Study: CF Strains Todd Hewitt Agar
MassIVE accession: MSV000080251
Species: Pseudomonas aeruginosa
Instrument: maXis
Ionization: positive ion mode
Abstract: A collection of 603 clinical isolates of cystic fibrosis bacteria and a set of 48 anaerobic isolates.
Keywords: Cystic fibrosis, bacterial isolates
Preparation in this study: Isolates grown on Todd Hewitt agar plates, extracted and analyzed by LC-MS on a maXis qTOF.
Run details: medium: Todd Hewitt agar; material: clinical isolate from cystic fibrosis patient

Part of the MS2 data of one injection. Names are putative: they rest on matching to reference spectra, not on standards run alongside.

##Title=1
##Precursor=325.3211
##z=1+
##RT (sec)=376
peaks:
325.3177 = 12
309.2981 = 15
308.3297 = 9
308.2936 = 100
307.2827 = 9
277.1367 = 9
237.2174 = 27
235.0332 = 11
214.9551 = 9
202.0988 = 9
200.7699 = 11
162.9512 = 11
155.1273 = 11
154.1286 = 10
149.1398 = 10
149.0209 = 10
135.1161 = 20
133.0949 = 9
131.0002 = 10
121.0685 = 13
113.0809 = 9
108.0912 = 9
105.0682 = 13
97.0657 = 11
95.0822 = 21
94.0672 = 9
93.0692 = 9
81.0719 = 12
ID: The ion is C20H41N2O+.
Fragment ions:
- 93.0692 C7H9+
- 97.0657 C6H9O+
- 105.0682 C8H9+
- 135.1161 C10H15+
- 308.2936 C20H38NO+ loss of NH3
- 325.3177 C20H41N2O+ (precursor)

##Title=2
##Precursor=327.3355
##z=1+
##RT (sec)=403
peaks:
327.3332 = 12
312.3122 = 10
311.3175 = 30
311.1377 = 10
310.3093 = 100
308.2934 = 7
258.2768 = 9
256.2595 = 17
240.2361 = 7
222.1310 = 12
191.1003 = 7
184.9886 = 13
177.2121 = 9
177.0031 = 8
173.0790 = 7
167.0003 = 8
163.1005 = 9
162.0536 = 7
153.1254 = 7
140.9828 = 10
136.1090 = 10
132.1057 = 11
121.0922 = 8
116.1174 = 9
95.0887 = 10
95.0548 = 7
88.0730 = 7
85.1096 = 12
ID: Likely formula C20H42N2O ([M+H]+, ion C20H43N2O+).
Fragment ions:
- 258.2768 C16H36NO+ loss of C4H7N
- 310.3093 C20H40NO+ loss of NH3
- 327.3332 C20H43N2O+ (precursor)
Possible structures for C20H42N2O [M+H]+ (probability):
- palmitoylputrescine, CCCCCCCCCCCCCCCC(=O)NCCCCN (14%)
- N-(2-aminoethyl)octadecanamide, CCCCCCCCCCCCCCCCCC(=O)NCCN (10%)
- none of these (76%)

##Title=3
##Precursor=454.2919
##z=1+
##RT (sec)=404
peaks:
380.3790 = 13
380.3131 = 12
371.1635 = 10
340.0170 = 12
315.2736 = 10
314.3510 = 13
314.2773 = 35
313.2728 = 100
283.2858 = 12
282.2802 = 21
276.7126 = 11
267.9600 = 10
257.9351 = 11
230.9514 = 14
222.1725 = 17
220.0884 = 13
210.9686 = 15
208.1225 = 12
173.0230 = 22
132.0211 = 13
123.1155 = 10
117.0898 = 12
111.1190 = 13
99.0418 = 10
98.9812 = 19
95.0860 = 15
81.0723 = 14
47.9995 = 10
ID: lysophosphatidylethanolamine; LPE 16:0; C21H44NO7P; [M+H]+.
Fragment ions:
- 95.0860 C7H11+
- 117.0898 C6H13O2+
- 123.1155 C9H15+
- 282.2802 C18H36NO+
- 313.2728 C19H37O3+

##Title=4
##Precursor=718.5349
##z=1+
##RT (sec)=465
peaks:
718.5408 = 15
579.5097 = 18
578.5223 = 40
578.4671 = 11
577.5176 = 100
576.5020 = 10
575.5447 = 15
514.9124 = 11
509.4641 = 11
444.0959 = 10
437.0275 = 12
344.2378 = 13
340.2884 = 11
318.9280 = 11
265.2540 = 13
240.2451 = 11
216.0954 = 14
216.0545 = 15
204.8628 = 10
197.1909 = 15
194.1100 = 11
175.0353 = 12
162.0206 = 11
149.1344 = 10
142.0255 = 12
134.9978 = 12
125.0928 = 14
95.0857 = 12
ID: PE 34:1, C39H76NO8P, [M+H]+; phosphatidylethanolamine by its class-specific fragments.
Fragment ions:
- 95.0857 C7H11+
- 142.0255 C2H9NO4P+
- 175.0353 C3H12O6P+
- 197.1909 C13H25O+
- 344.2378 C25H30N+
- 577.5176 C37H69O4+
- 579.5097 C33H72O5P+
- 718.5408 C39H77NO8P+ (precursor)

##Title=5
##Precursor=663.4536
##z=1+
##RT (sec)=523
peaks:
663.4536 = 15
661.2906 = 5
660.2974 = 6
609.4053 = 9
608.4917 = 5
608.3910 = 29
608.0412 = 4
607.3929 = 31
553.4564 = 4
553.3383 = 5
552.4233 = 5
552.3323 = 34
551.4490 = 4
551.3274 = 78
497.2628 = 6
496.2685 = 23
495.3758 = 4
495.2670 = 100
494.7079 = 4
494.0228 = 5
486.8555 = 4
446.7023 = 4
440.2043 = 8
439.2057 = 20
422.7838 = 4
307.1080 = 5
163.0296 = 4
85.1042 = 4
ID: Formula C42H63O4P, ion [M+H]+. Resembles Tris(2,4-di-tert-butylphenyl)phosphate (CC(C)(C)c1ccc(OP(=O)(Oc2ccc(C(C)(C)C)cc2C(C)(C)C)Oc2ccc(C(C)(C)C)cc2C(C)(C)C)c(C(C)(C)C)c1) but not peak for peak; possibly an isomer.
Fragment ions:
- 495.2670 C30H40O4P+
- 551.3274 C34H48O4P+
- 607.3929 C38H56O4P+ loss of C4H8
- 663.4536 C42H64O4P+ (precursor)

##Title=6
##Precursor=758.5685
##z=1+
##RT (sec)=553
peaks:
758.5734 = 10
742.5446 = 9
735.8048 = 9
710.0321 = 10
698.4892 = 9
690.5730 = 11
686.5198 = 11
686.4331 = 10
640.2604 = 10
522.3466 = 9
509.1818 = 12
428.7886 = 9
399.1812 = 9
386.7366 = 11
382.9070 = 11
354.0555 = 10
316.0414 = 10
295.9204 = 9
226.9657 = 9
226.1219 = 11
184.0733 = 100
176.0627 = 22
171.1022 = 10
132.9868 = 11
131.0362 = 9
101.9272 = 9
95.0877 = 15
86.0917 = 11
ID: Fragments are those of a phosphatidylcholine. Mass fits PC 34:2, C42H80NO8P, as [M+H]+.
Fragment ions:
- 171.1022 C9H15O3+
- 184.0733 C5H15NO4P+
- 226.1219 C15H16NO+
- 686.5198 C42H73NO4P+ loss of H8O4
- 758.5734 C42H81NO8P+ (precursor)

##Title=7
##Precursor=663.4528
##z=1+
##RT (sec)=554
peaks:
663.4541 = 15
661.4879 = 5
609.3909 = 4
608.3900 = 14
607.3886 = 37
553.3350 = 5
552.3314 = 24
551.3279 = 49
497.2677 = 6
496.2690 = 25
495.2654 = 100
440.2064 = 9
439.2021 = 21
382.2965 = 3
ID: Tris(2,4-di-tert-butylphenyl)phosphate, C42H63O4P, [M+H]+, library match (level 2). SMILES CC(C)(C)c1cc(C(C)(C)C)ccc1OP(=O)(Oc1ccc(C(C)(C)C)cc1C(C)(C)C)Oc1ccc(C(C)(C)C)cc1C(C)(C)C.
Fragment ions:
- 439.2021 C26H32O4P+
- 495.2654 C30H40O4P+
- 551.3279 C34H48O4P+
- 607.3886 C38H56O4P+ loss of C4H8
- 663.4541 C42H64O4P+ (precursor)

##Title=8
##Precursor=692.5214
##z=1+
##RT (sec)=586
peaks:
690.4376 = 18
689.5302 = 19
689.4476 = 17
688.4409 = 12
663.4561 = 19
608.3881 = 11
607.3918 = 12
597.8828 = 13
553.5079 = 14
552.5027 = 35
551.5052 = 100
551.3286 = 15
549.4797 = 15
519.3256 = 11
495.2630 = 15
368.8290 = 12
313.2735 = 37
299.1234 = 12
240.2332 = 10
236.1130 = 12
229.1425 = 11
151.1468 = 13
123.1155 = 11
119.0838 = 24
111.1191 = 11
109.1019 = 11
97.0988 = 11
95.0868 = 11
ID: Fragments are those of a phosphatidylethanolamine. Mass fits PE 32:0, C37H74NO8P, as [M+H]+.
Fragment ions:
- 109.1019 C8H13+
- 119.0838 C9H11+
- 123.1155 C9H15+
- 151.1468 C11H19+
- 229.1425 C12H21O4+
- 240.2332 C15H30NO+
- 299.1234 C11H24O7P+
- 313.2735 C19H37O3+
- 551.5052 C35H67O4+

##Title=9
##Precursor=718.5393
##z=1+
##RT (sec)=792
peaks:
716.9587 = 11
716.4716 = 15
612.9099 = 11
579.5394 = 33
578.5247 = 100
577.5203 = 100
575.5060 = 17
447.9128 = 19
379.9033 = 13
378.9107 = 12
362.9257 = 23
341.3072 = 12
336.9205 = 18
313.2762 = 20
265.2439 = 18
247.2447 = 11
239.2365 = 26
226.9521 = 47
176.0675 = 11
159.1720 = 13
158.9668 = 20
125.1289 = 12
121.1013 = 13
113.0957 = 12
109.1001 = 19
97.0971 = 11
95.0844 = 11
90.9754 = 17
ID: Fragments are those of a phosphatidylethanolamine. Mass fits PE 34:1, C39H76NO8P, as [M+H]+.
Fragment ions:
- 95.0844 C7H11+
- 109.1001 C8H13+
- 113.0957 C7H13O+
- 121.1013 C9H13+
- 239.2365 C16H31O+
- 575.5060 C37H67O4+
- 577.5203 C37H69O4+
- 578.5247 C33H73NO4P+
